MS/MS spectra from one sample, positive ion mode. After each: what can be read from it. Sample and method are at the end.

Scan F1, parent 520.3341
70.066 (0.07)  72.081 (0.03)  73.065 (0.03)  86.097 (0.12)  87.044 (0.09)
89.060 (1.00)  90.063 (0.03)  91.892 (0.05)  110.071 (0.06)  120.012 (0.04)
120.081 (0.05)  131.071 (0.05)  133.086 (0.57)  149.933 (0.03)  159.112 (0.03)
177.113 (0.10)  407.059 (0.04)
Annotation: Ion formula C22H50NO12+; adduct and structure open. Eluted at 2.7 min.
Assigned peaks: 87.044: C4H7O2+; 89.060: C4H9O2+; 131.071: C6H11O3+; 133.086: C6H13O3+; 177.113: C8H17O4+

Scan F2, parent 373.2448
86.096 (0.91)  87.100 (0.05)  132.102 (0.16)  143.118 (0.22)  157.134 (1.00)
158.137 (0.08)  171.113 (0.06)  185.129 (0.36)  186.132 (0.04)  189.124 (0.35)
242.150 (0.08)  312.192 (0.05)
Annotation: Likely formula C17H32N4O5 ([M+H]+, ion C17H33N4O5+). Eluted at 2.7 min.
Assigned peaks: 86.096: C5H12N+; 132.102: C6H14NO2+; 143.118: C7H15N2O+; 157.134: C8H17N2O+; 171.113: C8H15N2O2+; 185.129: C9H17N2O2+; 189.124: C8H17N2O3+; 242.150: C11H20N3O3+; 312.192: C15H26N3O4+ (C2H7NO lost)

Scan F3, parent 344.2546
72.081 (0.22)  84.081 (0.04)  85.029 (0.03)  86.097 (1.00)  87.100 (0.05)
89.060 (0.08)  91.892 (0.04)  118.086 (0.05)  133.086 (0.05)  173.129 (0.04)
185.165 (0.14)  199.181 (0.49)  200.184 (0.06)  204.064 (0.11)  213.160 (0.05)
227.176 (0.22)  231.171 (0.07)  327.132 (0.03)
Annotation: Likely formula C17H33N3O4 ([M+H]+, ion C17H34N3O4+). Eluted at 2.7 min.
Assigned peaks: 72.081: C4H10N+; 84.081: C5H10N+; 86.097: C5H12N+; 118.086: C5H12NO2+; 185.165: C10H21N2O+; 199.181: C11H23N2O+; 213.160: C11H21N2O2+; 227.176: C12H23N2O2+; 231.171: C11H23N2O3+

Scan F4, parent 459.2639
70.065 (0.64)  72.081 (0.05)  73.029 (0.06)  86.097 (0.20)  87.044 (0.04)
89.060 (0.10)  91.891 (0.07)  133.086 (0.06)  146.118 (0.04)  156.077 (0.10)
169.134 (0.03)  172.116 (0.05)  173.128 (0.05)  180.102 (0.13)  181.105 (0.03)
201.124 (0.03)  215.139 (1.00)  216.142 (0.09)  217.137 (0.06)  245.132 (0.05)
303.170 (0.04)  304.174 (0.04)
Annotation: Likely formula C21H38N4O5S ([M+H]+, ion C21H39N4O5S+). Eluted at 2.7 min.
Assigned peaks: 70.065: C4H8N+; 72.081: C4H10N+; 73.029: C3H5O2+; 86.097: C5H12N+; 156.077: C6H10N3O2+; 172.116: C9H18NS+; 173.128: C8H17N2O2+; 180.102: C10H14NO2+; 215.139: C10H19N2O3+; 217.137: C10H21N2OS+
Candidates for C21H38N4O5S [M+H]+, with the chance of each: CCC(C)C(NC(=O)C(N)CCSC)C(=O)N1CCCC1C(=O)NC(C(=O)O)C(C)C (in silico) (0.09); CSCCC(N)C(=O)NC(CC(C)C)C(=O)N1CCCC1C(=O)NC(C(=O)O)C(C)C (in silico) (0.03); not listed (0.88)

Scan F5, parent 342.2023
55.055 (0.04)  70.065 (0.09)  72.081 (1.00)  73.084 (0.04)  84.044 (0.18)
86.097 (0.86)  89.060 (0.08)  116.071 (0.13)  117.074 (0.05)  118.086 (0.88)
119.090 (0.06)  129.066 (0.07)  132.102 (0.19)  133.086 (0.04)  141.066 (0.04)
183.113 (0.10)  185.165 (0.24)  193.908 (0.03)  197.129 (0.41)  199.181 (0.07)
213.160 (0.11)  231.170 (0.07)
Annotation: Ion formula C16H28N3O5+; adduct and structure open. Eluted at 2.8 min.
Assigned peaks: 70.065: C4H8N+; 72.081: C4H10N+; 84.044: C4H6NO+; 86.097: C5H12N+; 89.060: C4H9O2+; 116.071: C5H10NO2+; 118.086: C5H12NO2+; 129.066: C5H9N2O2+; 132.102: C6H14NO2+; 141.066: C6H9N2O2+; 183.113: C9H15N2O2+; 185.165: C10H21N2O+; 197.129: C10H17N2O2+; 199.181: C11H23N2O+; 213.160: C11H21N2O2+; 231.170: C11H23N2O3+
Candidates, with the chance of each: Glu-Ile-Val, CCC(C)C(NC(=O)C(N)CCC(=O)O)C(=O)NC(C(=O)O)C(C)C as [M+H-H2O]+ (0.11); CCC(C)C(NC(=O)C1CCC(=O)N1)C(=O)NC(C(=O)O)C(C)C as [M+H]+ (in silico) (0.09); not listed (0.80)

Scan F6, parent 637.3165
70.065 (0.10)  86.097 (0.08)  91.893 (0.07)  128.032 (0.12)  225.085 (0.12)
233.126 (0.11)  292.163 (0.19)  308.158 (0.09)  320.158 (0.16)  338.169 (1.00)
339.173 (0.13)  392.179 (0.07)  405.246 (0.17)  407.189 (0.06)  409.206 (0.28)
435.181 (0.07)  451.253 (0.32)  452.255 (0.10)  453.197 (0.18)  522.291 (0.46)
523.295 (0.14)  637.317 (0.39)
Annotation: Likely formula C27H46N6O10 ([M+Na]+, ion C27H46N6NaO10+). Another ion of the same compound would help confirm this. Eluted at 2.8 min.
Assigned peaks: 70.065: C4H8N+; 86.097: C5H12N+; 128.032: C3H7NNaO3+; 225.085: C8H14N2NaO4+; 233.126: C11H18N2NaO2+; 292.163: C13H23N3NaO3+; 308.158: C13H23N3NaO4+; 320.158: C14H23N3NaO4+; 338.169: C14H25N3NaO5+; 453.197: C18H30N4NaO8+; 522.291: C23H41N5NaO7+; 637.317: precursor

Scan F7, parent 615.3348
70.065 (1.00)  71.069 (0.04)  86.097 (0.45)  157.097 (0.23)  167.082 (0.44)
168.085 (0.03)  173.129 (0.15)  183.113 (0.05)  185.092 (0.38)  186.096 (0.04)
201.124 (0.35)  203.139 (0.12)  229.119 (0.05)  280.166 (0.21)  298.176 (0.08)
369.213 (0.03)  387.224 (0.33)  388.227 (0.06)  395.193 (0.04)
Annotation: Likely formula C27H46N6O10 ([M+H]+, ion C27H47N6O10+). Class: Polypeptides. Eluted at 2.8 min.
Assigned peaks: 70.065: C4H8N+; 86.097: C5H12N+; 157.097: C7H13N2O2+; 167.082: C8H11N2O2+; 173.129: C8H17N2O2+; 183.113: C9H15N2O2+; 185.092: C8H13N2O3+; 201.124: C9H17N2O3+; 203.139: C9H19N2O3+; 229.119: C10H17N2O4+; 280.166: C14H22N3O3+; 298.176: C14H24N3O4+

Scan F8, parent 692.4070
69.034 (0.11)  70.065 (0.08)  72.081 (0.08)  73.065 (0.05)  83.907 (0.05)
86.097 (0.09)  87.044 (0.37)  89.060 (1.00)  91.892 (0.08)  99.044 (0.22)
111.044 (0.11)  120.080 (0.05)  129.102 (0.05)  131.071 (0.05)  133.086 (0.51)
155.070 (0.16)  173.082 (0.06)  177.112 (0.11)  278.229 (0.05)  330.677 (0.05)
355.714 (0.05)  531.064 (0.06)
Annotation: Likely formula C30H58O16 ([M+NH4]+, ion C30H62NO16+). Eluted at 2.8 min.
Assigned peaks: 69.034: C4H5O+; 73.065: C4H9O+; 87.044: C4H7O2+; 89.060: C4H9O2+; 99.044: C5H7O2+; 111.044: C6H7O2+; 131.071: C6H11O3+; 133.086: C6H13O3+; 155.070: C8H11O3+; 173.082: C8H13O4+; 177.112: C8H17O4+
Candidates for C30H58O16 [M+NH4]+, with the chance of each: OCCOCCOCCOCCOCCOCCOC1COC2C(OCCOCCOCCOCCOCCOCCO)COC12 (in silico) (0.13); O=C(O)CCCCC(=O)OCCOCCOCCOCCOCCOCCOCCOCCOCCOCCOCCOCCO (0.05); O=C(CCCCC(=O)OCCOCCOCCOCCOCCOCCO)OCCOCCOCCOCCOCCOCCO (in silico) (0.03); not listed (0.79)

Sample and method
Source: Homo sapiens
MS platform: Q Exactive
Preparation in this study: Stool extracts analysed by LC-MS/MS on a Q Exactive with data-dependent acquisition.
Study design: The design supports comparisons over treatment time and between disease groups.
Material: feces
Clinical group: ulcerative colitis
Time: week 2
Study: Untargeted Metabolomics Samples UCSD
Accession: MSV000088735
